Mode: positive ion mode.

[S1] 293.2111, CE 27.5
55.055	27	C4H7+
67.055	53	C5H7+
69.071	38	C5H9+
79.055	44	C6H7+
81.071	100	C6H9+
91.055	39	C7H7+
93.070	38	C7H9+
95.050	20	C6H7O+ (C12H22O2 lost)
95.086	33	C7H11+ (C11H18O3 lost)
105.070	44	C8H9+ (C10H20O3 lost)
107.086	24	C8H11+ (C10H18O3 lost)
109.065	25	C7H9O+ (C11H20O2 lost)
109.102	26	C8H13+ (C10H16O3 lost)
119.086	38	C9H11+ (C9H18O3 lost)
131.086	16	C10H11+ (C8H18O3 lost)
133.101	31	C10H13+ (C8H16O3 lost)
275.201	65	C18H27O2+ (H2O lost)
293.212	100	C18H29O3+ precursor
Assignment: Composition C18H29O3+; not identified further.

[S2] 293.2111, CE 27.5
55.055	29	C4H7+
67.055	27	C5H7+
79.055	48	C6H7+
81.071	24	C6H9+
83.086	15	C6H11+
91.055	34	C7H7+
93.070	27	C7H9+
95.086	15	C7H11+ (C11H18O3 lost)
97.102	19	C7H13+ (C11H16O3 lost)
105.070	33	C8H9+ (C10H20O3 lost)
107.086	100	C8H11+ (C10H18O3 lost)
119.086	16	C9H11+ (C9H18O3 lost)
125.096	23	C8H13O+ (C10H16O2 lost)
133.101	18	C10H13+ (C8H16O3 lost)
145.101	14	C11H13+ (C7H16O3 lost)
149.096	20	C10H13O+ (C8H16O2 lost)
189.112	13
275.201	74	C18H27O2+ (H2O lost)
Assignment: Composition C18H29O3+; not identified further. Likely class: Fatty Acyls.

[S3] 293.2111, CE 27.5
55.055	12	C4H7+
67.055	27	C5H7+
69.071	25	C5H9+
79.055	18	C6H7+
81.071	30	C6H9+
91.055	21	C7H7+
93.071	25	C7H9+
95.086	19	C7H11+ (C11H18O3 lost)
105.070	25	C8H9+ (C10H20O3 lost)
107.086	17	C8H11+ (C10H18O3 lost)
119.086	16	C9H11+ (C9H18O3 lost)
131.086	13	C10H11+ (C8H18O3 lost)
133.101	17	C10H13+ (C8H16O3 lost)
145.101	11	C11H13+ (C7H16O3 lost)
147.117	13	C11H15+ (C7H14O3 lost)
257.190	17	C18H25O+ (2 H2O lost)
275.201	100	C18H27O2+ (H2O lost)
293.211	27	C18H29O3+ precursor
Assignment: Likely formula C18H28O3 ([M+H]+, ion C18H29O3+). Likely class: Fatty Acyls.

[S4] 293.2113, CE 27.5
55.055	19	C4H7+
67.055	32	C5H7+
69.071	19	C5H9+
79.055	36	C6H7+
81.071	100	C6H9+
83.086	12	C6H11+
91.055	24	C7H7+
93.070	24	C7H9+
95.050	17	C6H7O+ (C12H22O2 lost)
95.086	21	C7H11+ (C11H18O3 lost)
105.070	26	C8H9+ (C10H20O3 lost)
107.086	15	C8H11+ (C10H18O3 lost)
109.065	36	C7H9O+ (C11H20O2 lost)
119.086	18	C9H11+ (C9H18O3 lost)
133.101	18	C10H13+ (C8H16O3 lost)
147.117	14	C11H15+ (C7H14O3 lost)
275.201	52	C18H27O2+ (H2O lost)
293.211	35	C18H29O3+ precursor
Assignment: Composition C18H29O3+; not identified further.

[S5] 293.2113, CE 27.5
55.019	21	C3H3O+
55.055	28	C4H7+
67.055	40	C5H7+
69.071	21	C5H9+
79.055	53	C6H7+
81.071	39	C6H9+
91.055	31	C7H7+
93.071	36	C7H9+
95.086	29	C7H11+ (C11H18O3 lost)
97.065	18	C6H9O+ (C12H20O2 lost)
97.102	17	C7H13+ (C11H16O3 lost)
105.070	40	C8H9+ (C10H20O3 lost)
107.086	76	C8H11+ (C10H18O3 lost)
119.086	21	C9H11+ (C9H18O3 lost)
133.101	22	C10H13+ (C8H16O3 lost)
149.096	23	C10H13O+ (C8H16O2 lost)
275.201	100	C18H27O2+ (H2O lost)
293.212	24	C18H29O3+ precursor
Assignment: Composition C18H29O3+; not identified further.

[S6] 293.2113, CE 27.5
55.055	29	C4H7+
67.055	43	C5H7+
69.071	22	C5H9+
79.055	45	C6H7+
81.071	61	C6H9+
91.055	34	C7H7+
93.071	31	C7H9+
95.050	17	C6H7O+ (C12H22O2 lost)
95.086	31	C7H11+ (C11H18O3 lost)
105.070	34	C8H9+ (C10H20O3 lost)
107.086	41	C8H11+ (C10H18O3 lost)
109.065	15	C7H9O+ (C11H20O2 lost)
119.086	25	C9H11+ (C9H18O3 lost)
133.101	20	C10H13+ (C8H16O3 lost)
145.101	17	C11H13+ (C7H16O3 lost)
147.117	19	C11H15+ (C7H14O3 lost)
275.201	100	C18H27O2+ (H2O lost)
293.211	30	C18H29O3+ precursor
Assignment: Composition C18H29O3+; not identified further. Likely class: Fatty Acyls.

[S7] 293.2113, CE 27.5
55.055	27	C4H7+
67.055	47	C5H7+
69.071	24	C5H9+
79.055	50	C6H7+
81.071	49	C6H9+
91.055	38	C7H7+
93.070	47	C7H9+
95.086	32	C7H11+ (C11H18O3 lost)
105.070	50	C8H9+ (C10H20O3 lost)
107.086	62	C8H11+ (C10H18O3 lost)
119.086	34	C9H11+ (C9H18O3 lost)
133.101	23	C10H13+ (C8H16O3 lost)
159.117	27	C12H15+ (C6H14O3 lost)
177.055	34
219.174	38	C15H23O+ (C3H6O2 lost)
233.118	33
275.201	100	C18H27O2+ (H2O lost)
293.211	29	C18H29O3+ precursor
Assignment: Composition C18H29O3+; not identified further.

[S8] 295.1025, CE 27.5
57.034	18	C3H5O+
59.050	10	C3H7O+
69.034	100	C4H5O+
81.034	38	C5H5O+
85.029	56	C4H5O2+
87.045	40	C4H7O2+
97.029	56	C5H5O2+ (C6H14O7 lost)
99.045	16	C5H7O2+ (C6H12O7 lost)
103.040	10	C4H7O3+ (C7H12O6 lost)
109.029	11	C6H5O2+ (C5H14O7 lost)
115.039	50	C5H7O3+ (C6H12O6 lost)
124.076	33
127.039	13	C6H7O3+ (C5H12O6 lost)
133.050	42	C5H9O4+ (C6H10O5 lost)
145.050	19	C6H9O4+ (C5H10O5 lost)
146.060	10
151.039	33	C8H7O3+ (C3H12O6 lost)
169.050	7	C8H9O4+ (C3H10O5 lost)
Assignment: Composition C11H19O9+; not identified further.

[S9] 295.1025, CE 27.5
57.034	15	C3H5O+
69.034	100	C4H5O+
70.950	11
81.034	24	C5H5O+
85.029	55	C4H5O2+
87.045	31	C4H7O2+
88.040	14
94.066	27
97.029	62	C5H5O2+ (C6H14O7 lost)
99.045	15	C5H7O2+ (C6H12O7 lost)
103.039	12	C4H7O3+ (C7H12O6 lost)
115.039	57	C5H7O3+ (C6H12O6 lost)
124.076	21
133.050	42	C5H9O4+ (C6H10O5 lost)
145.050	24	C6H9O4+ (C5H10O5 lost)
146.060	58
151.039	20	C8H7O3+ (C3H12O6 lost)
174.054	29
Assignment: Composition C11H19O9+; not identified further.

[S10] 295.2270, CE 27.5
55.019	36	C3H3O+
55.055	63	C4H7+
67.055	100	C5H7+
69.071	39	C5H9+
79.055	64	C6H7+
81.071	92	C6H9+
83.086	41	C6H11+
91.055	54	C7H7+
93.071	78	C7H9+
95.050	30	C6H7O+
95.086	55	C7H11+
105.070	40	C8H9+ (C10H22O3 lost)
107.086	46	C8H11+ (C10H20O3 lost)
111.081	37	C7H11O+ (C11H20O2 lost)
119.086	30	C9H11+ (C9H20O3 lost)
133.101	34	C10H13+ (C8H18O3 lost)
277.217	98	C18H29O2+ (H2O lost)
295.229	60	C18H31O3+ precursor
Assignment: Composition C18H31O3+; not identified further.

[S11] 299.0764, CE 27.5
79.019	4	C5H3O+
81.071	2
91.055	2
107.050	34	C7H7O+ (C6H8O7 lost)
111.044	2
125.023	3
137.059	3
143.034	5	C6H7O4+ (C7H8O4 lost)
153.018	100	C7H5O4+ (C6H10O4 lost)
193.050	10	C10H9O4+ (C3H6O4 lost)
281.066	2
Assignment: Composition C13H15O8+; not identified further.

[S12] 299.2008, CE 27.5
79.055	6	C6H7+
81.071	8	C6H9+
91.055	31	C7H7+
93.070	9	C7H9+
95.086	8	C7H11+
105.070	20	C8H9+ (C12H18O2 lost)
107.086	8	C8H11+ (C12H16O2 lost)
116.062	8
119.050	7	C8H7O+ (C12H20O lost)
119.086	17	C9H11+ (C11H16O2 lost)
121.101	9	C9H13+ (C11H14O2 lost)
129.070	10	C10H9+ (C10H18O2 lost)
131.086	45	C10H11+ (C10H16O2 lost)
159.081	100	C11H11O+ (C9H16O lost)
171.117	7	C13H15+ (C7H12O2 lost)
199.112	6	C14H15O+ (C6H12O lost)
281.190	21	C20H25O+ (H2O lost)
299.200	45	C20H27O2+ precursor
Assignment: Composition C20H27O2+; not identified further.

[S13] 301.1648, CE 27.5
57.034	48	C3H5O+
67.055	96	C5H7+
79.055	100	C6H7+
81.071	77	C6H9+
83.050	47	C5H7O+
91.055	62	C7H7+
93.070	94	C7H9+
107.050	72	C7H7O+ (C8H18O5 lost)
107.086	52	C8H11+ (C7H14O6 lost)
111.044	63	C6H7O2+ (C9H18O4 lost)
121.102	81	C9H13+ (C6H12O6 lost)
135.117	73	C10H15+ (C5H10O6 lost)
145.101	90	C11H13+ (C4H12O6 lost)
163.112	99	C11H15O+ (C4H10O5 lost)
173.096	59	C12H13O+ (C3H12O5 lost)
181.122	51	C11H17O2+ (C4H8O4 lost)
191.107	65	C12H15O2+ (C3H10O4 lost)
301.165	95	C15H25O6+ precursor
Assignment: Composition C15H25O6+; not identified further.

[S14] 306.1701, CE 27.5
57.034	3
85.029	40	C4H5O2+
118.065	19	C8H8N+ (C9H16O4 lost)
132.081	4	C9H10N+ (C8H14O4 lost)
146.097	5	C10H12N+ (C7H12O4 lost)
176.144	90	C12H18N+ (C5H6O4 lost)
306.170	100	C17H24NO4+ precursor
Assignment: Composition C17H24NO4+; not identified further.

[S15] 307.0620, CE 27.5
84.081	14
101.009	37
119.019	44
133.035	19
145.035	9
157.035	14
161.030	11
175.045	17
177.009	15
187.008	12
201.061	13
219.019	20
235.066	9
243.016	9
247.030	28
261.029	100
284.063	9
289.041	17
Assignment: Unknown.

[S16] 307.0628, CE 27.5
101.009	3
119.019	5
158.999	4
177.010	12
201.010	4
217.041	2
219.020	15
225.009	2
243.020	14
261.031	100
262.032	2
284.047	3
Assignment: Unknown.

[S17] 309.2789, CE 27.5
55.055	24	C4H7+
67.055	42	C5H7+
69.071	38	C5H9+
79.055	24	C6H7+
81.071	100	C6H9+
83.086	19	C6H11+
85.066	23	C5H9O+
93.071	41	C7H9+
95.086	81	C7H11+
99.081	27	C6H11O+
107.086	35	C8H11+
109.102	71	C8H13+
121.101	28	C9H13+ (C11H24O2 lost)
123.117	30	C9H15+ (C11H22O2 lost)
135.117	22	C10H15+ (C10H22O2 lost)
137.133	17	C10H17+ (C10H20O2 lost)
149.133	23	C11H17+ (C9H20O2 lost)
291.268	41	C20H35O+ (H2O lost)
Assignment: Composition C20H37O2+; not identified further.

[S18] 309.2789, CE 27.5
55.055	20	C4H7+
67.055	38	C5H7+
69.071	41	C5H9+
79.055	25	C6H7+
81.071	100	C6H9+
83.086	21	C6H11+
85.066	26	C5H9O+
93.070	40	C7H9+
95.086	85	C7H11+
99.081	25	C6H11O+
107.086	38	C8H11+
109.102	68	C8H13+
121.102	27	C9H13+ (C11H24O2 lost)
123.117	25	C9H15+ (C11H22O2 lost)
135.117	25	C10H15+ (C10H22O2 lost)
137.133	19	C10H17+ (C10H20O2 lost)
149.133	20	C11H17+ (C9H20O2 lost)
291.268	40	C20H35O+ (H2O lost)
Assignment: Composition C20H37O2+; not identified further.

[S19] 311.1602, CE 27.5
82.066	3
91.055	11	C7H7+
105.034	5	C7H5O+
110.060	100	C6H8NO+
112.076	2
140.071	27	C7H10NO2+ (C8H13NO3 lost)
142.087	3
154.087	3
275.139	5	C15H19N2O3+ (2 H2O lost)
276.122	2
293.150	14	C15H21N2O4+ (H2O lost)
311.160	7	C15H23N2O5+ precursor
Assignment: Composition C15H23N2O5+; not identified further.

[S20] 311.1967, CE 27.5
72.045	4	C3H6NO+
93.070	6	C7H9+
107.086	4	C8H11+
108.081	57	C7H10N+
121.089	4
122.097	8	C8H12N+ (C8H15NO4 lost)
135.117	8	C10H15+ (C6H12N2O4 lost)
136.112	4	C9H14N+ (C7H13NO4 lost)
150.128	16	C10H16N+ (C6H11NO4 lost)
151.136	4
164.144	22	C11H18N+ (C5H9NO4 lost)
165.079	16	C9H11NO2+•
208.133	23	C12H18NO2+ (C4H9NO2 lost)
221.166	5	C13H21N2O+ (C3H6O3 lost)
223.181	9	C13H23N2O+ (C3H4O3 lost)
250.144	10	C14H20NO3+ (C2H7NO lost)
267.171	100	C14H23N2O3+ (C2H4O lost)
311.197	58	C16H27N2O4+ precursor
Assignment: Ion formula probably C16H27N2O4+.

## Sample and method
Study organism: Saraca dives
Acquired on: Q Exactive
Title: Reference metabolome of Saraca dives, several tissues, redundant spectra removed
